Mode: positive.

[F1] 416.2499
mz:70.0659 int:17 C4H8N+
mz:72.0816 int:13 C4H10N+
mz:86.0971 int:100 C5H12N+
mz:129.1026 int:9 C6H13N2O+
mz:143.1182 int:12 C7H15N2O+
mz:156.1386 int:14 C9H18NO+
mz:159.0919 int:10 C10H11N2+
mz:171.1131 int:10 C8H15N2O2+
mz:172.0720 int:15 C6H10N3O3+
mz:183.1133 int:12 C9H15N2O2+
mz:200.1397 int:72 C9H18N3O2+
mz:201.1239 int:20 C9H17N2O3+
mz:228.1346 int:14 C10H18N3O3+
mz:273.1352 int:17 C13H21O6+
Call: Ion C18H34N5O6+, likely [M+H]+ of C18H33N5O6; structure open. Likely class: Polypeptides. Estimated probability 0.98. RT = 545 s

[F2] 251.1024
mz:84.0815 int:10 C5H10N+
mz:86.0972 int:4
mz:120.0811 int:5 C8H10N+
mz:136.0759 int:4 C8H10NO+
mz:163.0870 int:5 C9H11N2O+
mz:175.0871 int:6 C10H11N2O+
mz:177.0663 int:3 C9H9N2O2+
mz:203.0819 int:10 C11H11N2O2+
mz:205.0976 int:8 C11H13N2O2+
mz:207.0769 int:49 C10H11N2O3+
mz:221.0926 int:11 C11H13N2O3+
mz:233.0925 int:85 C12H13N2O3+
mz:251.1031 int:100 C12H15N2O4+ (precursor)
Call: The ion is C12H15N2O4+. Estimated probability 0.99. RT = 545 s

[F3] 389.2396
mz:70.0659 int:8 C4H8N+
mz:72.0816 int:8 C4H10N+
mz:84.0815 int:6 C5H10N+
mz:86.0971 int:100 C5H12N+
mz:116.0710 int:11 C5H10NO2+
mz:120.0812 int:9 C8H10N+
mz:132.0811 int:6 C9H10N+
mz:141.1025 int:9 C7H13N2O+
mz:143.1181 int:5 C7H15N2O+
mz:173.1287 int:67 C8H17N2O2+
mz:187.0870 int:10 C11H11N2O+
mz:189.1237 int:30 C8H17N2O3+
mz:201.1238 int:31 C9H17N2O3+
mz:246.1241 int:11
Call: Ion C17H33N4O6+, likely [M+H]+ of C17H32N4O6; structure open. Likely class: Polypeptides. Estimated probability 0.99. RT = 545 s

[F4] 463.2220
mz:70.0659 int:19 C4H8N+
mz:72.0815 int:100 C4H10N+
mz:84.0815 int:9 C5H10N+
mz:86.0971 int:47 C5H12N+
mz:110.0717 int:11 C5H8N3+
mz:116.0710 int:11 C5H10NO2+
mz:120.0812 int:14 C8H10N+
mz:142.1230 int:25 C8H16NO+
mz:150.0586 int:33 C5H12NO2S+
mz:185.1652 int:8 C10H21N2O+
mz:187.1080 int:88 C8H15N2O3+
mz:187.1433 int:7
mz:215.1030 int:77 C9H15N2O4+
mz:249.1271 int:35
Call: Ion C19H35N4O7S+, likely [M+H]+ of C19H34N4O7S; structure open. Estimated probability 0.98. RT = 545 s

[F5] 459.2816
mz:70.0659 int:12 C4H8N+
mz:72.0815 int:43 C4H10N+
mz:86.0971 int:100 C5H12N+
mz:129.1026 int:9 C6H13N2O+
mz:156.0770 int:13 C6H10N3O2+
mz:183.1133 int:15 C9H15N2O2+
mz:185.1652 int:31 C10H21N2O+
mz:201.1237 int:51 C9H17N2O3+
mz:213.1244 int:9 C10H17N2O3+
mz:213.1600 int:17 C11H21N2O2+
mz:215.1393 int:9 C10H19N2O3+
mz:229.1184 int:61 C10H17N2O4+
mz:231.1706 int:10 C11H23N2O3+
mz:243.1342 int:15 C11H19N2O4+
Call: Ion C21H39N4O7+, likely [M+H]+ of C21H38N4O7; structure open. Likely class: Polypeptides. Estimated probability 0.96. RT = 546 s.
Possible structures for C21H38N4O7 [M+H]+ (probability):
- CC(C)CC(NC(=O)C(NC(=O)C(N)CCC(=O)O)C(C)C)C(=O)NC(C(=O)O)C(C)C (in silico), p=0.16
- other, p=0.84

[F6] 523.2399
mz:70.0659 int:22 C4H8N+
mz:72.0816 int:17 C4H10N+
mz:84.0450 int:7 C4H6NO+
mz:84.0814 int:10 C5H10N+
mz:86.0970 int:100 C5H12N+
mz:102.0555 int:11 C4H8NO2+
mz:110.0718 int:8 C5H8N3+
mz:116.0710 int:8 C5H10NO2+
mz:120.0811 int:51 C8H10N+
mz:129.1025 int:9 C6H13N2O+
mz:136.0760 int:8 C8H10NO+
mz:166.0865 int:22 C9H12NO2+
mz:215.1393 int:24 C10H19N2O3+
mz:295.0971 int:7
Call: Ion C24H35N4O9+, likely [M+H]+ of C24H34N4O9; structure open. Estimated probability 0.98. RT = 546 s

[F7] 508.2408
mz:72.0815 int:70 C4H10N+
mz:84.0450 int:17 C4H6NO+
mz:84.0814 int:14 C5H10N+
mz:86.0970 int:100 C5H12N+
mz:104.0533 int:17
mz:120.0810 int:64 C8H10N+
mz:129.0661 int:19 C5H9N2O2+
mz:129.1024 int:22 C6H13N2O+
mz:157.0973 int:19 C7H13N2O2+
mz:166.0863 int:16 C9H12NO2+
mz:186.1239 int:29 C8H16N3O2+
mz:217.0816 int:18 C6H11N5O4+•
mz:235.1078 int:31
mz:244.0921 int:33
Call: Ion C23H34N5O8+, likely [M+H]+ of C23H33N5O8; structure open. Estimated probability 0.95. RT = 546 s

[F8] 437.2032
mz:70.0659 int:13 C4H8N+
mz:72.0815 int:55 C4H10N+
mz:86.0970 int:28 C5H12N+
mz:120.0811 int:28 C8H10N+
mz:129.1025 int:100 C6H13N2O+
mz:157.0974 int:47 C7H13N2O2+
mz:166.0864 int:49 C9H12NO2+
mz:173.1288 int:20 C8H17N2O2+
mz:221.0923 int:11 C11H13N2O3+
mz:235.1079 int:24 C12H15N2O3+
mz:246.0763 int:17 C13H12NO4+
mz:263.1031 int:13 C13H15N2O4+
mz:272.1247 int:10 C11H18N3O5+
mz:281.1136 int:33 C13H17N2O5+
Call: Ion C20H29N4O7+, likely [M+H]+ of C20H28N4O7; structure open. Likely class: Polypeptides. Estimated probability 1.00. RT = 546 s.
Possible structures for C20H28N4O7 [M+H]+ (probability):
- CC(C)C(NC(=O)CN)C(=O)NC(CC(=O)O)C(=O)NC(Cc1ccccc1)C(=O)O (in silico), p=0.15
- other, p=0.85

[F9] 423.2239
mz:70.0660 int:19 C4H8N+
mz:72.0816 int:100 C4H10N+
mz:74.0608 int:48 C3H8NO+
mz:84.0815 int:13 C5H10N+
mz:86.0971 int:49 C5H12N+
mz:120.0812 int:23 C8H10N+
mz:129.1026 int:52 C6H13N2O+
mz:157.0975 int:31 C7H13N2O2+
mz:159.0768 int:24 C6H11N2O3+
mz:166.0865 int:48 C9H12NO2+
mz:213.1239 int:17 C10H17N2O3+
mz:249.1238 int:15 C13H17N2O3+
mz:258.1453 int:12 C11H20N3O4+
mz:267.1345 int:44 C13H19N2O4+
Call: Ion C20H31N4O6+, likely [M+H]+ of C20H30N4O6; structure open. Estimated probability 0.99. RT = 547 s.
Possible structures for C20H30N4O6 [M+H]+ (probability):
- CC(C)C(NC(=O)CN)C(=O)NC(C(=O)NC(Cc1ccccc1)C(=O)O)C(C)O (in silico), p=0.11
- other, p=0.89

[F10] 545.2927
mz:86.0970 int:75 C5H12N+
mz:87.0558 int:16 C3H7N2O+
mz:88.0398 int:11 C3H6NO2+
mz:132.1021 int:15 C6H14NO2+
mz:155.1179 int:14 C8H15N2O+
mz:159.0765 int:19 C6H11N2O3+
mz:183.1130 int:23 C9H15N2O2+
mz:187.0715 int:20 C7H11N2O4+
mz:200.1395 int:100 C9H18N3O2+
mz:211.1077 int:33 C10H15N2O3+
mz:228.1341 int:55
mz:229.1182 int:8
mz:284.1243 int:9
mz:343.1614 int:15 C14H23N4O6+
Call: Ion C23H41N6O9+, likely [M+H]+ of C23H40N6O9; structure open. Estimated probability 0.98. RT = 548 s

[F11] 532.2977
mz:72.0815 int:24 C4H10N+
mz:74.0608 int:18 C3H8NO+
mz:86.0970 int:93 C5H12N+
mz:102.0555 int:17 C4H8NO2+
mz:132.1022 int:30 C6H14NO2+
mz:143.1181 int:20 C7H15N2O+
mz:159.0767 int:31 C6H11N2O3+
mz:187.0719 int:36 C7H11N2O4+
mz:187.1083 int:24 C8H15N2O3+
mz:187.1443 int:100 C9H19N2O2+
mz:201.1237 int:33 C9H17N2O3+
mz:215.1392 int:31 C10H19N2O3+
mz:302.0991 int:19 C11H16N3O7+
mz:330.1661 int:14 C14H24N3O6+
Call: Ion C23H42N5O9+, likely [M+H]+ of C23H41N5O9; structure open. Estimated probability 0.95. RT = 549 s

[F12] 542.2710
mz:86.0969 int:89 C5H12N+
mz:169.1336 int:18 C9H17N2O+
mz:187.1442 int:45 C9H19N2O2+
mz:218.1024 int:19 C9H16NO5+
mz:221.1285 int:37 C12H17N2O2+
mz:251.1390 int:29 C13H19N2O3+
mz:265.1546 int:100 C14H21N2O3+
mz:269.1497 int:22 C13H21N2O4+
mz:279.1346 int:29 C14H19N2O4+
mz:279.1705 int:58 C15H23N2O3+
mz:293.1497 int:24 C15H21N2O4+
mz:295.1653 int:69 C15H23N2O4+
mz:313.1759 int:38 C15H25N2O5+
mz:331.1866 int:21 C15H27N2O6+
Call: Ion C25H40N3O10+, likely [M+H]+ of C25H39N3O10; structure open. Likely class: Carboxylic acids and derivatives. Estimated probability 0.94. RT = 550 s.
Possible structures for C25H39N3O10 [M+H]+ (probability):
- CC(C)CC(NC(=O)C(NCC(=O)C(O)C(O)C(O)CO)C(C)O)C(=O)NC(Cc1ccccc1)C(=O)O (in silico), p=0.16
- CCC(C)C(NC(=O)C(NCC(=O)C(O)C(O)C(O)CO)C(C)O)C(=O)NC(Cc1ccccc1)C(=O)O (in silico), p=0.03
- other, p=0.81

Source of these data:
Organism or sample type: Mus musculus
Mass spectrometer: Q-Exactive
Preparation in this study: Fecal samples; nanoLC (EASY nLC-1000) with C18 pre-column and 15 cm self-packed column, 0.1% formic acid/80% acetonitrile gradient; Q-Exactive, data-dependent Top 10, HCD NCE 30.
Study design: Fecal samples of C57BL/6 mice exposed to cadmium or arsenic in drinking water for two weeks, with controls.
Sample metadata: time: 2 weeks exposure; strain: C57BL/6; material: feces; method: nanoLC Q-Exactive positive DDA; medium: drinking water
Title: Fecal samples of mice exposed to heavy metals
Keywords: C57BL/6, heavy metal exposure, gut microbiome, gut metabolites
